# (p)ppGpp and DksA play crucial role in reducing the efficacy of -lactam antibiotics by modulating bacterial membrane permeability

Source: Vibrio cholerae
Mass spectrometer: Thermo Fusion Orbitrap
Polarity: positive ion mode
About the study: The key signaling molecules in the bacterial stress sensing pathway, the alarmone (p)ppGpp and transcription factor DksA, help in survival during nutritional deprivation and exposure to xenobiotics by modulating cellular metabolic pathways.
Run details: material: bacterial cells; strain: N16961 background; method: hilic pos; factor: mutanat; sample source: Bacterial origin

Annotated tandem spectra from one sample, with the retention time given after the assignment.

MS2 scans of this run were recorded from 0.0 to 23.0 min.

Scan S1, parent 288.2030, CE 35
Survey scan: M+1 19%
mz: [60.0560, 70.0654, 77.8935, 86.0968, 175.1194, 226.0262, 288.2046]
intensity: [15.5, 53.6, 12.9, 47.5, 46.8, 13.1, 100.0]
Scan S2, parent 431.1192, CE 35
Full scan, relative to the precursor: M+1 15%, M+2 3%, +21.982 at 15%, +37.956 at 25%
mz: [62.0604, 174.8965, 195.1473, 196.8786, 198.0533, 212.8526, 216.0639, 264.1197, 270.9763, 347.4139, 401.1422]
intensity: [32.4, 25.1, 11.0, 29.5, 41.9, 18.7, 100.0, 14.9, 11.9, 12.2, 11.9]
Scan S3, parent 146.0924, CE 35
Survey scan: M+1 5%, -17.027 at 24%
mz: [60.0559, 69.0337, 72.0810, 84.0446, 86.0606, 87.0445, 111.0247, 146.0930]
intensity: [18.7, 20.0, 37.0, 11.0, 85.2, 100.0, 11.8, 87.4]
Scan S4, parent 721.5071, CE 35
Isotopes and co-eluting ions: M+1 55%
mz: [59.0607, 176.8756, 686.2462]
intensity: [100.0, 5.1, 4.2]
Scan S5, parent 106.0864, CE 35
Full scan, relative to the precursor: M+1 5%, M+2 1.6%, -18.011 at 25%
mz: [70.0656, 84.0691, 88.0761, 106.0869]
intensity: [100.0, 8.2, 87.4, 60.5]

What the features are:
S1 (288.2030): C12H26N5O3+; most likely C12H25N5O3 as [M+H]+. No structure assigned. Class: Carboxylic acids and derivatives. RT = 6.3 min.
Peaks:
m/z 70.0654 C4H8N+
m/z 86.0968 C5H12N+
m/z 175.1194 C6H15N4O2+
m/z 288.2046 C12H26N5O3+ precursor
S2 (431.1192): The ion is C10H29N2O12P2+. Another ion of the same compound would help confirm this. RT = 6.4 min.
Peaks:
m/z 62.0604 C2H8NO+
m/z 198.0533 C5H13NO5P+
m/z 216.0639 C5H15NO6P+
S3 (146.0924): C5H12N3O2+; most likely C5H11N3O2 as [M+H]+. No structure assigned. Class: Carboxylic acids and derivatives. RT = 6.2 min.
Peaks:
m/z 69.0337 C4H5O+ (CH7N3O lost)
m/z 72.0810 C4H10N+ (CH2N2O2 lost)
m/z 84.0446 C4H6NO+ (CH6N2O lost)
m/z 86.0606 C4H8NO+ (CH4N2O lost)
m/z 87.0445 C4H7O2+ (CH5N3 lost)
m/z 146.0930 C5H12N3O2+ precursor
Chance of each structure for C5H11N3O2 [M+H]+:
4-guanidinobutanoic acid, NC(N)=NCCCC(=O)O (0.43)
4-(hydrazinylmethylideneamino)butanoic acid, NN=CNCCCC(=O)O (0.09)
other (0.48)
S4 (721.5071): The ion is C44H70N2O4P+. Another ion of the same compound would help confirm this. Estimated probability 0.92. RT = 19.9 min.
Peaks:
m/z 59.0607 C2H7N2+
S5 (106.0864): C4H12NO2+; most likely C4H11NO2 as [M+H]+. No structure assigned. RT = 6.7 min.
Peaks:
m/z 70.0656 C4H8N+ (2 H2O lost)
m/z 88.0761 C4H10NO+ (H2O lost)
m/z 106.0869 C4H12NO2+ precursor
Chance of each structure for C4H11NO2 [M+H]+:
Diethanolamine, OCCNCCO (0.16)
3-aminobutane-1,3-diol, CC(N)(O)CCO (0.07)
1-aminobutane-1,3-diol, CC(O)CC(N)O (0.07)
Threoninol, CC(O)C(N)CO (0.05)
1-(methylamino)propane-2,2-diol, CNCC(C)(O)O (0.05)
other (0.60)
